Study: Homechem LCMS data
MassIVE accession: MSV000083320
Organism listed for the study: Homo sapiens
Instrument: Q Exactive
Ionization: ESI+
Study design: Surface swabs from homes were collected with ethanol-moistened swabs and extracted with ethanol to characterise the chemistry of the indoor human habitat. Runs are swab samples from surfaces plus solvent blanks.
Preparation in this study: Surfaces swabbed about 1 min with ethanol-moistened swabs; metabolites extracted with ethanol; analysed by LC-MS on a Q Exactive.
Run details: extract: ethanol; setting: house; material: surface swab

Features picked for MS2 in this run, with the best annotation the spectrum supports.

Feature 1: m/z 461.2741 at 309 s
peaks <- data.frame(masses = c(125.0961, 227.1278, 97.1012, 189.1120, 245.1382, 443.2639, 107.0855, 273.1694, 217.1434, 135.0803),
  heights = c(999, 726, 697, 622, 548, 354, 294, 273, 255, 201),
  assignment = c(NA, "C12H19O4+", "C7H13+", "C9H17O4+", "C12H21O5+", "C23H39O8+ loss of H2O", "C8H11+", "C14H25O5+", "C11H21O4+", NA))
Annotation: Ion C23H41O9+, likely [M+H]+ of C23H40O9; structure open. Likely class: Glycerolipids.

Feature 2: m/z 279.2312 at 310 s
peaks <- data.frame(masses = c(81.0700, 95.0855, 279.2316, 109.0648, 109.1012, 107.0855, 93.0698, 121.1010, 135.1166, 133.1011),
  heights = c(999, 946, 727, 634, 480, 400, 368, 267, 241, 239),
  assignment = c("C6H9+", "C7H11+", "C18H31O2+ precursor", "C7H9O+", "C8H13+", "C8H11+", "C7H9+", "C9H13+", "C10H15+", "C10H13+"))
Annotation: Ion formula C18H31O2+; adduct and structure open. Likely class: Fatty Acyls.

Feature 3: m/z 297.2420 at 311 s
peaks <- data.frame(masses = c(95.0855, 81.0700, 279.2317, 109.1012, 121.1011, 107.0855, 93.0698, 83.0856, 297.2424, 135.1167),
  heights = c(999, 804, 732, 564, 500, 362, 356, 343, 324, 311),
  assignment = c("C7H11+", "C6H9+", "C18H31O2+ loss of H2O", "C8H13+", "C9H13+", "C8H11+", "C7H9+", "C6H11+", "C18H33O3+ precursor", "C10H15+"))
Annotation: Ion formula C18H33O3+; adduct and structure open.

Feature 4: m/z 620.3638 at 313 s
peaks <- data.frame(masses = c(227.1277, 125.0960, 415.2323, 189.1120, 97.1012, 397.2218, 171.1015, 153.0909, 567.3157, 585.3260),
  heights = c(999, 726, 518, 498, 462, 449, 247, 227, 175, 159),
  assignment = c("C12H19O4+", NA, "C21H35O8+", "C9H17O4+", "C7H13+", "C21H33O7+", "C9H15O3+", "C9H13O2+", "C30H47O10+ loss of 2 H2O + NH3", "C30H49O11+ loss of H2O + NH3"))
Annotation: Ion formula probably C30H54NO12+.

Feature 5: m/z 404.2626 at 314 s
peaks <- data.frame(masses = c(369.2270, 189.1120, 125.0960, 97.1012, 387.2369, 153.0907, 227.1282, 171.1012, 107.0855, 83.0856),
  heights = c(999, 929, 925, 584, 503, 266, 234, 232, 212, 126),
  assignment = c("C20H33O6+ loss of H2O + NH3", "C9H17O4+", NA, "C7H13+", "C20H35O7+ loss of NH3", "C9H13O2+", "C12H19O4+", "C9H15O3+", "C8H11+", "C6H11+"))
Annotation: Ion C20H38NO7+, likely [M+NH4]+ of C20H34O7; structure open.

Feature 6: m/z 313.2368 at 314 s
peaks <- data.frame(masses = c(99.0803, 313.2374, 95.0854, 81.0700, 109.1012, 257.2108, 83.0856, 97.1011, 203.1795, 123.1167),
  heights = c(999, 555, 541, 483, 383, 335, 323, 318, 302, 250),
  assignment = c("C6H11O+", "C18H33O4+ precursor", "C7H11+", "C6H9+", "C8H13+", "C15H29O3+ loss of C3H4O", "C6H11+", "C7H13+", "C15H23+", "C9H15+"))
Annotation: Ion formula C18H33O4+; adduct and structure open.

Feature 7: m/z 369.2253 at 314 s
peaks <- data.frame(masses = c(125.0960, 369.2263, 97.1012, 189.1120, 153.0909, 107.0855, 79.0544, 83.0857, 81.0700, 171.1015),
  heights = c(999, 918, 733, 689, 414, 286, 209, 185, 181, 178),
  assignment = c(NA, "C20H33O6+ precursor", "C7H13+", "C9H17O4+", "C9H13O2+", "C8H11+", "C6H7+", "C6H11+", "C6H9+", "C9H15O3+"))
Annotation: Ion formula C20H33O6+; adduct and structure open.

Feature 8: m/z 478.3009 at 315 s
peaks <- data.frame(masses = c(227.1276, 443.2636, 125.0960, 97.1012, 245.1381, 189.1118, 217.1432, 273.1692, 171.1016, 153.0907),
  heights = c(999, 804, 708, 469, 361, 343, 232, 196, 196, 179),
  assignment = c("C12H19O4+", "C23H39O8+ loss of H2O + NH3", NA, "C7H13+", "C12H21O5+", "C9H17O4+", "C11H21O4+", "C14H25O5+", "C9H15O3+", "C9H13O2+"))
Annotation: Ion C23H44NO9+, likely [M+NH4]+ of C23H40O9; structure open. Likely class: Glycerolipids.
Possible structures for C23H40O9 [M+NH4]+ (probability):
  CCOC(=O)CCCCCCCC(=O)OCC(O)COC(=O)CCCCCCCC(=O)O (in silico), p=0.08
  CCOC(=O)CCCCCCCC(=O)OCC(CO)OC(=O)CCCCCCCC(=O)O (in silico), p=0.06
  CCOC(=O)CCCCCCCC(=O)OC(CO)COC(=O)CCCCCCCC(=O)O (in silico), p=0.03
  none of these, p=0.83

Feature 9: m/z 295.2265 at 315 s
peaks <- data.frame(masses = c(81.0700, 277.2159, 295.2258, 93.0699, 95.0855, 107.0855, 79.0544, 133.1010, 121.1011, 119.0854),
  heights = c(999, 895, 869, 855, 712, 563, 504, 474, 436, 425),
  assignment = c("C6H9+", "C18H29O2+ loss of H2O", "C18H31O3+ precursor", "C7H9+", "C7H11+", "C8H11+", "C6H7+", "C10H13+", "C9H13+", "C9H11+"))
Annotation: Ion formula C18H31O3+; adduct and structure open.

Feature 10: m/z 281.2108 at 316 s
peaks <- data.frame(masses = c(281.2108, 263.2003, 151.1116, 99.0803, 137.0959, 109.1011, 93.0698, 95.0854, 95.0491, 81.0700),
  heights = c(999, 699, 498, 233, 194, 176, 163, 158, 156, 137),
  assignment = c("C17H29O3+ precursor", "C17H27O2+ loss of H2O", "C10H15O+", "C6H11O+", "C9H13O+", "C8H13+", "C7H9+", "C7H11+", "C6H7O+", "C6H9+"))
Annotation: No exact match. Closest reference: FA 18:2;O ([M+H]+ 297.2424), shifted by -16.0313 (-CH4). (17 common, 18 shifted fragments) That gives C17H28O3 ([M+H]+). The formula is firmer than the structure.

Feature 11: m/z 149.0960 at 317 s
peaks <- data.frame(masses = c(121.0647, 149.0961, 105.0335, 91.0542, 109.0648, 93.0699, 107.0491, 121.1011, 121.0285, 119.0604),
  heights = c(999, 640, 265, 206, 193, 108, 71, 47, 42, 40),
  assignment = c("C8H9O+ loss of C2H4", NA, "C7H5O+ loss of C3H8", "C7H7+ loss of C3H6O", "C7H9O+ loss of C3H4", "C7H9+ loss of C3H4O", "C7H7O+ loss of C3H6", "C9H13+ loss of CO", NA, NA))
Annotation: Ion formula C10H13O+; adduct and structure open.

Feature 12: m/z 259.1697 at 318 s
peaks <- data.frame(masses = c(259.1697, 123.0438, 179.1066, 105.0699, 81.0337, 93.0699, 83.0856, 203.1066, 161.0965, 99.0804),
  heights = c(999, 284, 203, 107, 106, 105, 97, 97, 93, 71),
  assignment = c("C17H23O2+ precursor", "C7H7O2+", "C11H15O2+ loss of C6H8", "C8H9+", "C5H5O+", "C7H9+", "C6H11+", "C13H15O2+ loss of C4H8", "C11H13O+ loss of C6H10O", "C6H11O+"))
Annotation: Ion formula probably C17H23O2+.

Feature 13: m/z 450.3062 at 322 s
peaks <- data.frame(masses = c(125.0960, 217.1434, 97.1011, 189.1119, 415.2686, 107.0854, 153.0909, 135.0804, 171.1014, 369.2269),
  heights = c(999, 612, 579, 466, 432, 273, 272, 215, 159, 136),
  assignment = c(NA, "C11H21O4+", "C7H13+", "C9H17O4+", "C22H39O7+ loss of H2O + NH3", "C8H11+", "C9H13O2+", NA, "C9H15O3+", "C20H33O6+ loss of C2H11NO2"))
Annotation: Ion formula C22H44NO8+; adduct and structure open.

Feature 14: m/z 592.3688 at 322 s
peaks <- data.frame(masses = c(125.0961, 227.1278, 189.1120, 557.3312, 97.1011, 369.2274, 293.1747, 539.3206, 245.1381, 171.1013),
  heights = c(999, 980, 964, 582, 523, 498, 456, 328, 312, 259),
  assignment = c(NA, "C12H19O4+", "C9H17O4+", "C29H49O10+ loss of H2O + NH3", "C7H13+", "C20H33O6+", "C17H25O4+", "C29H47O9+ loss of 2 H2O + NH3", "C12H21O5+", "C9H15O3+"))
Annotation: Ion C29H54NO11+, likely [M+NH4]+ of C29H50O11; structure open.

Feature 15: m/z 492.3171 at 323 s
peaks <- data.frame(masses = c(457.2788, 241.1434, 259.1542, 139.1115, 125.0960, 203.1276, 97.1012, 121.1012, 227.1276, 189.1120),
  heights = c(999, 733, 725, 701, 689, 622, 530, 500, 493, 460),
  assignment = c("C24H41O8+ loss of H2O + NH3", "C13H21O4+", "C13H23O5+", "C9H15O+", NA, "C10H19O4+", "C7H13+", "C9H13+", "C12H19O4+", "C9H17O4+"))
Annotation: Ion C24H46NO9+, likely [M+NH4]+ of C24H42O9; structure open.

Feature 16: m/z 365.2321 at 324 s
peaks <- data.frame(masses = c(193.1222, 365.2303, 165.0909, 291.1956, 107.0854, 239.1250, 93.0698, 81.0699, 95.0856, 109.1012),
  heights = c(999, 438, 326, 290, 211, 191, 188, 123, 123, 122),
  assignment = c("C12H17O2+", "C21H33O5+ precursor", "C10H13O2+", "C18H27O3+ loss of C3H6O2", "C8H11+", NA, "C7H9+", "C6H9+", "C7H11+", "C8H13+"))
Annotation: Ion formula C21H33O5+; adduct and structure open.

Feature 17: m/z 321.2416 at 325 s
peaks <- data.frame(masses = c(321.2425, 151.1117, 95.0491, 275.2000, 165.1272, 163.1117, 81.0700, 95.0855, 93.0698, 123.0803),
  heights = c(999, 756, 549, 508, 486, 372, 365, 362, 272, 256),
  assignment = c("C20H33O3+ precursor", "C10H15O+", "C6H7O+", "C18H27O2+ loss of C2H6O", "C11H17O+", "C11H15O+", "C6H9+", "C7H11+", "C7H9+", "C8H11O+"))
Annotation: Ion formula C20H33O3+; adduct and structure open.

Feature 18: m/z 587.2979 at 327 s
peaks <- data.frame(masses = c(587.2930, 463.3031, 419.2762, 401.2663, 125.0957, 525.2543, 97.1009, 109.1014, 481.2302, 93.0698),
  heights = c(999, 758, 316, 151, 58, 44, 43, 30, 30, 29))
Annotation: Unassigned.

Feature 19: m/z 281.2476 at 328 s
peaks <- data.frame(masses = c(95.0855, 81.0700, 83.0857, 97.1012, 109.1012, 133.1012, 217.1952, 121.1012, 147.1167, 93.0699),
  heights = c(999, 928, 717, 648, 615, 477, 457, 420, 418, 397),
  assignment = c("C7H11+", "C6H9+", "C6H11+", "C7H13+", "C8H13+", "C10H13+", "C16H25+ loss of C2H8O2", "C9H13+", "C11H15+", "C7H9+"))
Annotation: Ion formula C18H33O2+; adduct and structure open. Likely class: Fatty Acyls.

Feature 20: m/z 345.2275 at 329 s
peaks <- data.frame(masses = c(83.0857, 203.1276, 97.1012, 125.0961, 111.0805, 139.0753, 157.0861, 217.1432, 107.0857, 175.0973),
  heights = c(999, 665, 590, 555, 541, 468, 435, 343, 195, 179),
  assignment = c("C6H11+", "C10H19O4+", "C7H13+", NA, "C7H11O+", "C8H11O2+", "C8H13O3+", "C11H21O4+", "C8H11+", "C8H15O4+"))
Annotation: Ion C18H33O6+, likely [M+H]+ of C18H32O6; structure open. Likely class: Fatty Acyls.

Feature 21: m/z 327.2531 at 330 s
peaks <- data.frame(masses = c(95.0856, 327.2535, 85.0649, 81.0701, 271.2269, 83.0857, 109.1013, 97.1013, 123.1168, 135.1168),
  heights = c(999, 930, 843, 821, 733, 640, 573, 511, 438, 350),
  assignment = c("C7H11+", "C19H35O4+ precursor", "C5H9O+", "C6H9+", NA, "C6H11+", "C8H13+", "C7H13+", "C9H15+", "C10H15+"))
Annotation: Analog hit: FA 18:2;O | [M+H]+ | delta +30.0106 | +CH2O. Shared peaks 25, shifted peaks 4. That gives C19H34O4 ([M+H]+). Treat the relationship as a lead only.

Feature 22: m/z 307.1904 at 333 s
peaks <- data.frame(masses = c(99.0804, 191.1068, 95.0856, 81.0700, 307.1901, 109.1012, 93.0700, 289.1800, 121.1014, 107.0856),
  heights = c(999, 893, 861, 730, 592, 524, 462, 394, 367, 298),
  assignment = c("C6H11O+", "C12H15O2+", "C7H11+", "C6H9+", "C18H27O4+ precursor", "C8H13+", "C7H9+", "C18H25O3+ loss of H2O", "C9H13+", "C8H11+"))
Annotation: Ion formula C18H27O4+; adduct and structure open.

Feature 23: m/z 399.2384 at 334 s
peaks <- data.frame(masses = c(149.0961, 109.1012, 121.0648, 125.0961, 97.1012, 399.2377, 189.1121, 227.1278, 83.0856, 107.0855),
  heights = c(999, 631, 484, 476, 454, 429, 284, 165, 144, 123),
  assignment = c(NA, "C8H13+", "C8H9O+", NA, "C7H13+", "C21H35O7+ precursor", "C9H17O4+", "C12H19O4+", "C6H11+", "C8H11+"))
Annotation: Ion formula C21H35O7+; adduct and structure open. Possibly formed in the source.

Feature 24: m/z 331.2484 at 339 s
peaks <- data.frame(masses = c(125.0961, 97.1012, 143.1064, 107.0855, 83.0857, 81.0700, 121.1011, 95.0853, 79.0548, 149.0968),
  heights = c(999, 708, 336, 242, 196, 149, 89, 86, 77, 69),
  assignment = c(NA, "C7H13+", "C8H15O2+", "C8H11+", "C6H11+", "C6H9+", "C9H13+", "C7H11+", "C6H7+", NA))
Annotation: Ion C18H35O5+, likely [M+H]+ of C18H34O5; structure open. Likely class: Fatty Acyls.
Possible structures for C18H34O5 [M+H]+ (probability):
  CCOC(=O)CCCCCCCOC(=O)CCCCCCCO (in silico), p=0.09
  O=C(O)CCCCCCCCCOC(=O)CCCCCCCO (in silico), p=0.03
  none of these, p=0.88

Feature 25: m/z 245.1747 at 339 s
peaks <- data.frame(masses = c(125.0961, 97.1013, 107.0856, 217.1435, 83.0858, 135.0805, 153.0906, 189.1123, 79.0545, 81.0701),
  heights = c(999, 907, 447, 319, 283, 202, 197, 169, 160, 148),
  assignment = c(NA, "C7H13+", "C8H11+", "C11H21O4+ loss of C2H4", "C6H11+", NA, NA, NA, NA, "C6H9+"))
Annotation: Level 3: C13H24O4 | [M+H]+ | Diethyl azelate or isomer | CCOC(=O)CCCCCCCC(=O)OCC. Class: Fatty Acyls.

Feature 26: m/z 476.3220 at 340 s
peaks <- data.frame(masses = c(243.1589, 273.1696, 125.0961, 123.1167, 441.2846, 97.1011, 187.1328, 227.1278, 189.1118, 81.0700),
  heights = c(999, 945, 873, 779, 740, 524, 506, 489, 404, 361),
  assignment = c("C13H23O4+", "C14H25O5+", NA, "C9H15+", "C24H41O7+ loss of H2O + NH3", "C7H13+", "C10H19O3+", "C12H19O4+", "C9H17O4+", "C6H9+"))
Annotation: Ion C24H46NO8+, likely [M+NH4]+ of C24H42O8; structure open. Likely class: Glycerolipids.

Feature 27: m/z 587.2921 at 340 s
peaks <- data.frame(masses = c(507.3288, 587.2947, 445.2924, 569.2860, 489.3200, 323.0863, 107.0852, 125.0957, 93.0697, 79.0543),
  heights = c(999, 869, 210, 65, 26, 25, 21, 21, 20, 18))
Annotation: Unassigned.

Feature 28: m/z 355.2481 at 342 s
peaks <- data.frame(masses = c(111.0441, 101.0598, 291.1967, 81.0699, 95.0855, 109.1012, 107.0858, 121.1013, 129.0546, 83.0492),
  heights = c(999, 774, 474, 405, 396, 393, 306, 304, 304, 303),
  assignment = c("C6H7O2+", "C5H9O2+", NA, "C6H9+", "C7H11+", "C8H13+", "C8H11+", "C9H13+", "C6H9O3+", "C5H7O+"))
Annotation: Ion formula C20H35O5+; adduct and structure open.

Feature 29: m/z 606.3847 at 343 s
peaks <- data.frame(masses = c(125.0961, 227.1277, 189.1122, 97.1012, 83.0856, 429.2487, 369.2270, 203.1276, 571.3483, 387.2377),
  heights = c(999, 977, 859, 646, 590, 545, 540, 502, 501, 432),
  assignment = c(NA, "C12H19O4+", "C9H17O4+", "C7H13+", "C6H11+", "C22H37O8+", "C20H33O6+", "C10H19O4+", "C30H51O10+ loss of H2O + NH3", "C20H35O7+"))
Annotation: Ion C30H56NO11+, likely [M+NH4]+ of C30H52O11; structure open.

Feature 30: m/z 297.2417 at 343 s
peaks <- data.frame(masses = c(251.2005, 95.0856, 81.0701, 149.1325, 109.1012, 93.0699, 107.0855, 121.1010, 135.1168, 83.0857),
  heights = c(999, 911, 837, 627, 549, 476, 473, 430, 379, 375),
  assignment = c("C16H27O2+ loss of C2H6O", "C7H11+", "C6H9+", "C11H17+", "C8H13+", "C7H9+", "C8H11+", "C9H13+", "C10H15+", "C6H11+"))
Annotation: Ion formula C18H33O3+; adduct and structure open. Likely class: Fatty Acyls.

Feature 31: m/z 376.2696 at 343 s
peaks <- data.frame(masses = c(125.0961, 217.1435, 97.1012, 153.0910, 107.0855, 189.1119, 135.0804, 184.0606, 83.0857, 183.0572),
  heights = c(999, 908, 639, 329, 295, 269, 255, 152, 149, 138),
  assignment = c(NA, "C11H21O4+", "C7H13+", "C9H13O2+", "C8H11+", "C9H17O4+", NA, "C8H10NO4+", "C6H11+", NA))
Annotation: Ion C19H38NO6+, likely [M+NH4]+ of C19H34O6; structure open.
Possible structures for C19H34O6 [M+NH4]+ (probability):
  CCOC(=O)CCCCCCCC(=O)OCCCCCCCC(=O)O (in silico), p=0.17
  CCOC(=O)CCCCCCCOC(=O)CCCCCCCC(=O)O (in silico), p=0.03
  none of these, p=0.80

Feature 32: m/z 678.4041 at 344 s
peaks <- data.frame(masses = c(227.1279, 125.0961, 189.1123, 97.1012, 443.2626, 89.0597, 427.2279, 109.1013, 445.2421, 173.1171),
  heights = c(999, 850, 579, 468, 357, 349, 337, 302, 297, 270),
  assignment = c("C12H19O4+", NA, "C9H17O4+", "C7H13+", "C23H39O8+", "C4H9O2+", NA, "C8H13+", "C22H37O9+", "C9H17O3+"))
Annotation: Ion C33H60NO13+, likely [M+NH4]+ of C33H56O13; structure open.

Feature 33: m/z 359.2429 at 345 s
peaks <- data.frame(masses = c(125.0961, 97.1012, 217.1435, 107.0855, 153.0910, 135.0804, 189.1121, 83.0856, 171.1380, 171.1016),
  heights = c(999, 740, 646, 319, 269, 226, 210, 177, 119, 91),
  assignment = c(NA, "C7H13+", "C11H21O4+", "C8H11+", "C9H13O2+", NA, "C9H17O4+", "C6H11+", "C10H19O2+", "C9H15O3+"))
Annotation: Ion C19H35O6+, likely [M+H]+ of C19H34O6; structure open. Likely class: Fatty Acyls.
Possible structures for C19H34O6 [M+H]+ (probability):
  CCOC(=O)CCCCCCCC(=O)OCCCCCCCC(=O)O (in silico), p=0.15
  CCOC(=O)CCCCCCCOC(=O)CCCCCCCC(=O)O (in silico), p=0.04
  none of these, p=0.81

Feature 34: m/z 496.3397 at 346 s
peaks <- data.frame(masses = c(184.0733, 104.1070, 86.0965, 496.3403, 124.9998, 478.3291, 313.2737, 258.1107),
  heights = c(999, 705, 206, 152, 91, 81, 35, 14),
  assignment = c("C5H15NO4P+", "C5H14NO+", "C5H12N+", "C24H51NO7P+ precursor", "C2H6O4P+", "C24H49NO6P+ loss of H2O", NA, NA))
Annotation: lysophosphatidylcholine; LPC 16:0; C24H50NO7P; [M+H]+.

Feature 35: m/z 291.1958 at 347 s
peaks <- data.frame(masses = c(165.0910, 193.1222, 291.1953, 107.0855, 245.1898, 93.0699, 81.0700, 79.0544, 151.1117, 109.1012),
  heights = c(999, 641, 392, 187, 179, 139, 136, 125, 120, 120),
  assignment = c("C10H13O2+", "C12H17O2+ loss of C6H10O", "C18H27O3+ precursor", "C8H11+", "C17H25O+ loss of CH2O2", "C7H9+", "C6H9+", "C6H7+", "C10H15O+", "C8H13+"))
Annotation: Ion formula C18H27O3+; adduct and structure open.

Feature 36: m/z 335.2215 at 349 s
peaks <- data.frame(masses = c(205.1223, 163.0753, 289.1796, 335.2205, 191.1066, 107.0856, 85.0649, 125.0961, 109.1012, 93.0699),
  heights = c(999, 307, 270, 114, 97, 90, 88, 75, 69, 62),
  assignment = c("C13H17O2+", "C10H11O2+", "C18H25O3+ loss of C2H6O", "C20H31O4+ precursor", "C12H15O2+", "C8H11+", "C5H9O+", NA, "C8H13+", "C7H9+"))
Annotation: Ion formula C20H31O4+; adduct and structure open.

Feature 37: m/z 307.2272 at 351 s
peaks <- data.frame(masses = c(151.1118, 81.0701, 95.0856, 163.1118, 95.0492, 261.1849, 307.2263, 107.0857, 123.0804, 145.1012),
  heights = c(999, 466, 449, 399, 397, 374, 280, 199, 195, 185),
  assignment = c("C10H15O+", "C6H9+", "C7H11+", "C11H15O+", "C6H7O+", NA, "C19H31O3+ precursor", "C8H11+", "C8H11O+", "C11H13+"))
Annotation: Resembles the [M+H-H2O]+ spectrum of FA 18:3;O2 (m/z 293.2111); the precursor differs by +CH2. 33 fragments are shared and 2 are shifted. That gives C19H31O3+. The link is tentative.

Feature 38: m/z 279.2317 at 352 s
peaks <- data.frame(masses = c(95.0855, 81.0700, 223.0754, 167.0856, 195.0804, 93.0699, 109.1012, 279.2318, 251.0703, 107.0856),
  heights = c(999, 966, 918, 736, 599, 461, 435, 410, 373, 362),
  assignment = c("C7H11+", "C6H9+", NA, NA, NA, "C7H9+", "C8H13+", "C18H31O2+ precursor", NA, "C8H11+"))
Annotation: Ion formula C18H31O2+; adduct and structure open.
